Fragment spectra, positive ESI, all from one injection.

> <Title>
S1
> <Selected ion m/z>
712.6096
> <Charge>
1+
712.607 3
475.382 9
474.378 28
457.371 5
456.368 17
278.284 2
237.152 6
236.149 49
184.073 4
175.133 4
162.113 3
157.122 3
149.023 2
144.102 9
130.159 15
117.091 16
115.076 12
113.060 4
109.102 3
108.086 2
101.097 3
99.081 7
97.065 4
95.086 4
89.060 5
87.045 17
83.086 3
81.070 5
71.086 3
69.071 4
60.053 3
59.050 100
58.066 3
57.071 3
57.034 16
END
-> Lipid: DGTS 32:0 (C42H81NO7, [M+H]+). Eluted at 53.7 min.

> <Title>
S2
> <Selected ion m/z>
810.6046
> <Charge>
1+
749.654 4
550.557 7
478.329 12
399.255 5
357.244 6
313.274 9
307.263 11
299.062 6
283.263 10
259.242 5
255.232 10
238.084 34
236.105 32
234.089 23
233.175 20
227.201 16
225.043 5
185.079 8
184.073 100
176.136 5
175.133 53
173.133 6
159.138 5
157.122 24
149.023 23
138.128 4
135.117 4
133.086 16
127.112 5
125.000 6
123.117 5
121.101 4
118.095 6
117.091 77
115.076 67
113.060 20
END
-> PC 38:4, C46H84NO8P, [M+H]+; phosphatidylcholine by its class-specific fragments. Sum composition; the individual chains are not resolved. Eluted at 53.8 min.

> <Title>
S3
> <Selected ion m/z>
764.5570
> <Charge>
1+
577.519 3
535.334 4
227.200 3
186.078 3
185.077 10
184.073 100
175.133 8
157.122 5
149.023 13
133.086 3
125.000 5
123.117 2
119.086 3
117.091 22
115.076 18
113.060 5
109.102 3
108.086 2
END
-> ether phosphatidylcholine; PC O-36:6; C44H78NO7P; [M+H]+. Eluted at 54.3 min.

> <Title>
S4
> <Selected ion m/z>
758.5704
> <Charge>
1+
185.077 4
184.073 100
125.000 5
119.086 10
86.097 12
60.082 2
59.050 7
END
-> phosphatidylcholine; PC 34:2; C42H80NO8P; [M+H]+. Eluted at 54.5 min.

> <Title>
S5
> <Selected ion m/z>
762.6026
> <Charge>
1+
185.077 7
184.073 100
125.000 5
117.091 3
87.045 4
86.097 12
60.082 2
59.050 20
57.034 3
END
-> phosphatidylcholine; PC 34:0; C42H84NO8P; [M+H]+. Eluted at 54.5 min.

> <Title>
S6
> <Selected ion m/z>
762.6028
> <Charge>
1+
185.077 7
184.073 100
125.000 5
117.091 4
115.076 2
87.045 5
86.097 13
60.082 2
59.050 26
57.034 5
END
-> phosphatidylcholine; PC 34:0; C42H84NO8P; [M+H]+. Only the total of carbons and double bonds is known. Eluted at 56.4 min.

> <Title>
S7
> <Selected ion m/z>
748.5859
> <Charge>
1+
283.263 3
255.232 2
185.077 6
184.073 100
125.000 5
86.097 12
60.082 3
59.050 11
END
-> [M+H]+ of PC 33:0, C41H82NO8P (rule-based lipid annotation). Only the total of carbons and double bonds is known. Eluted at 56.4 min.

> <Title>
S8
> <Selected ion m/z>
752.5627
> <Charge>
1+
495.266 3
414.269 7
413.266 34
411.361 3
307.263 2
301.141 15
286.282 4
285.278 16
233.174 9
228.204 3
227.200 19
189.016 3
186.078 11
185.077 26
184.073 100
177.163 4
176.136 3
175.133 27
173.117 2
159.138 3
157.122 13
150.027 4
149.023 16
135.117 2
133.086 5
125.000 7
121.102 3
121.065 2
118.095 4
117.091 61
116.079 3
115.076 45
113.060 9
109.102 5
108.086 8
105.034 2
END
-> The ion is best explained as C43H79NO7P+. Eluted at 57.1 min.

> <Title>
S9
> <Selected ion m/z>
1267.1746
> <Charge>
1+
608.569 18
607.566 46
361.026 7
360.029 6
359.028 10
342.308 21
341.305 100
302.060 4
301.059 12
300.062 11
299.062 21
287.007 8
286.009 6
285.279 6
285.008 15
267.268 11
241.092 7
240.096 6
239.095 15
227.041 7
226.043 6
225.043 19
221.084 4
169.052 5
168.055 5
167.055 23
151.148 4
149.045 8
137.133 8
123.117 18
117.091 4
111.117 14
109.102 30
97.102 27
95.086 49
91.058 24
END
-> Ion formula probably C78H156NO10+. Eluted at 65.0 min.

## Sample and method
Source: Theonella swinhoei
Acquired on: Q Exactive
Study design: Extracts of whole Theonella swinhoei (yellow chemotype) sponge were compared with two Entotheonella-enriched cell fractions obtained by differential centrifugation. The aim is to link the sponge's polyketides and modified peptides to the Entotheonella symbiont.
Strain: yellow chemotype
Study: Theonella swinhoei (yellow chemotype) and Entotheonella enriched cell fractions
